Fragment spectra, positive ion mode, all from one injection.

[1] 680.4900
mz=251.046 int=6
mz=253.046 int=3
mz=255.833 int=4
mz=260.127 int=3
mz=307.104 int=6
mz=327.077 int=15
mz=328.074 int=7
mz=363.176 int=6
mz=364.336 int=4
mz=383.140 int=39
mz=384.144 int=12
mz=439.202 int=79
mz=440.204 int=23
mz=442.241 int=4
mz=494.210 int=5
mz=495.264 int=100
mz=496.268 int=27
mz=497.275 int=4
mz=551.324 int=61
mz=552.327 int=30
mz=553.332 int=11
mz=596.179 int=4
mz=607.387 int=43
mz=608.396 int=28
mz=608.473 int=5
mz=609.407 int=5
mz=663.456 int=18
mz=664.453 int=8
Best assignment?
Ion formula C42H67NO4P+; adduct and structure open. Class: Organic phosphoric acids and derivatives. Elutes at 7.5 min.
Fragment ions: 664.453 C41H63NO4P+ loss of CH4; 663.456 C42H64O4P+ loss of NH3; 609.407 C38H58O4P+ loss of C4H9N; 607.387 C38H56O4P+ loss of C4H11N; 551.324 C34H48O4P+; 495.264 C30H40O4P+; 439.202 C26H32O4P+; 383.140 C22H24O4P+; 363.176 C27H23O+

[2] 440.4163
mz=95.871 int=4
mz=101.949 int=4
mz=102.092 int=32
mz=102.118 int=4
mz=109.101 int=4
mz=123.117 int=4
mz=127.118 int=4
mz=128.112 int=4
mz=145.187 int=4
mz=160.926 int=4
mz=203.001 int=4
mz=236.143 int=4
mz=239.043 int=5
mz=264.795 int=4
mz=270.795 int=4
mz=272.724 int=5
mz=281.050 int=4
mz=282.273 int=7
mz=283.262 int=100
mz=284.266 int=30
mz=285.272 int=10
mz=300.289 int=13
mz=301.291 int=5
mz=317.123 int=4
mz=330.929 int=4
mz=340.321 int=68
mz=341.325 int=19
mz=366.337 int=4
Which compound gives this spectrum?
C27H54NO3+; most likely C27H53NO3 as [M+H]+. No structure assigned. Class: Fatty Acyls. Elutes at 6.0 min.
Candidates for C27H53NO3 [M+H]+, with the chance of each: CCCCCCCCCCCCCCCC(=O)OCCN1C(C)(C)CC(O)CC1(C)C (in silico) (21%); other (79%)
Fragment ions: 366.337 C23H44NO2+ loss of C4H10O; 340.321 C21H42NO2+; 300.289 C18H38NO2+; 283.262 C18H35O2+; 123.117 C9H15+; 102.092 C5H12NO+

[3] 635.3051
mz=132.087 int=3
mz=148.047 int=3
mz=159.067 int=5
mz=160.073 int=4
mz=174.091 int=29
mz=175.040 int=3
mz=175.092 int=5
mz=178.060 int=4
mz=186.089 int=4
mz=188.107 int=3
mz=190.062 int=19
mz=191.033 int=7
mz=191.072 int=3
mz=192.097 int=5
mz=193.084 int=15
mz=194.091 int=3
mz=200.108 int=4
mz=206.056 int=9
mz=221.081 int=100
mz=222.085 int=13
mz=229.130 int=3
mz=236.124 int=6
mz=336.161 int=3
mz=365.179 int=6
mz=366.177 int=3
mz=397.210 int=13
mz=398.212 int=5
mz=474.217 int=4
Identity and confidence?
Best structure, with high confidence: rescinnamine, COC(=O)C1C2CC3c4[nH]c5cc(OC)ccc5c4CCN3CC2CC(OC(=O)C=Cc2cc(OC)c(OC)c(OC)c2)C1OC (C35H42N2O9, [M+H]+). Elutes at 4.5 min.
Candidates for C35H42N2O9 [M+H]+, with the chance of each: rescinnamine, COC(=O)C1C2CC3c4[nH]c5cc(OC)ccc5c4CCN3CC2CC(OC(=O)C=Cc2cc(OC)c(OC)c(OC)c2)C1OC (94%); other (6%)
Fragment ions: 365.179 C16H29O9+; 221.081 C12H13O4+ (*C(=O)C=Cc1cc(OC)c(OC)c(OC)c1); 193.084 C11H13O3+ (*C=Cc1cc(OC)c(OC)c(OC)c1); 191.033 C10H7O4+; 174.091 C11H12NO+

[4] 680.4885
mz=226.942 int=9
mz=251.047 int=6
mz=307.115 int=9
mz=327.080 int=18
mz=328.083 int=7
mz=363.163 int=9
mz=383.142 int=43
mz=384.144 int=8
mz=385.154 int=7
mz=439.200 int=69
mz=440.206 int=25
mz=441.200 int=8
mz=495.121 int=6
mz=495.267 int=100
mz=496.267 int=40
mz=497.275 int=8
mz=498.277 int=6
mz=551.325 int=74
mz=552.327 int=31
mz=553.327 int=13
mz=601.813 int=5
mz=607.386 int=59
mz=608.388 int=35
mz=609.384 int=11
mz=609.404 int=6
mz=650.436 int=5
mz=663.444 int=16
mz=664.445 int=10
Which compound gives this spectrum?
Ion formula C42H67NO4P+; adduct and structure open. Elutes at 9.1 min.
Fragment ions: 664.445 C41H63NO4P+ loss of CH4; 663.444 C42H64O4P+ loss of NH3; 650.436 C40H61NO4P+ loss of C2H6; 609.404 C38H58O4P+ loss of C4H9N; 608.388 C37H55NO4P+ loss of C5H12; 607.386 C38H56O4P+ loss of C4H11N; 551.325 C34H48O4P+; 498.277 C29H41NO4P+; 497.275 C30H42O4P+; 495.267 C30H40O4P+; 439.200 C26H32O4P+; 385.154 C22H26O4P+; 383.142 C22H24O4P+

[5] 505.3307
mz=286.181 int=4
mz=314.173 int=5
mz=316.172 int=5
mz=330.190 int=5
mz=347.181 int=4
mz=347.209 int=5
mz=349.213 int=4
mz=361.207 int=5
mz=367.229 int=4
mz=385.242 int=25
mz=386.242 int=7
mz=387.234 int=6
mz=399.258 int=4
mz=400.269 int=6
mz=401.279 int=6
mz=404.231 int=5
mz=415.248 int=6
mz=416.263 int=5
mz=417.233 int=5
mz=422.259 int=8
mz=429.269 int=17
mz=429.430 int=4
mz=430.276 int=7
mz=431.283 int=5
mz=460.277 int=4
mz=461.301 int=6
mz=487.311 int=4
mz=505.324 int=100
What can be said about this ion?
Best structure, with high confidence: dipyridamole, OCCN(CCO)c1nc(N2CCCCC2)c2nc(N(CCO)CCO)nc(N3CCCCC3)c2n1 (C24H40N8O4, [M+H]+). Elutes at 3.5 min.
Candidates for C24H40N8O4 [M+H]+, with the chance of each: dipyridamole, OCCN(CCO)c1nc(N2CCCCC2)c2nc(N(CCO)CCO)nc(N3CCCCC3)c2n1 (100%); other (0%)
Fragment ions: 505.324 precursor; 487.311 C24H39N8O3+ loss of H2O; 461.301 C22H37N8O3+ loss of C2H4O; 431.283 C21H35N8O2+ loss of C3H6O2; 430.276 C23H36N5O3+ loss of CH5N3O; 429.269 C21H33N8O2+ loss of C3H8O2; 417.233 C19H29N8O3+ loss of C5H12O; 416.263 C22H34N5O3+ loss of C2H7N3O; 401.279 C20H33N8O+; 387.234 C21H31N4O3+; 367.229 C18H31N4O4+; 349.213 C19H29N2O4+; 347.181 C16H23N6O3+; 286.181 C18H24NO2+

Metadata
Instrument: maXis
Preparation in this study: Stock compounds (10 mM DMSO) pooled per row into methanol, diluted to 10 µM; Kinetex C18 column, 7 min water-acetonitrile gradient with 0.1% formic acid; Bruker maXis qTOF, positive ESI, data-dependent MS/MS.
Run type: standard
Extract: methanol
Dose: 10 µM
Dataset: NIH Pharmacologically Active Library
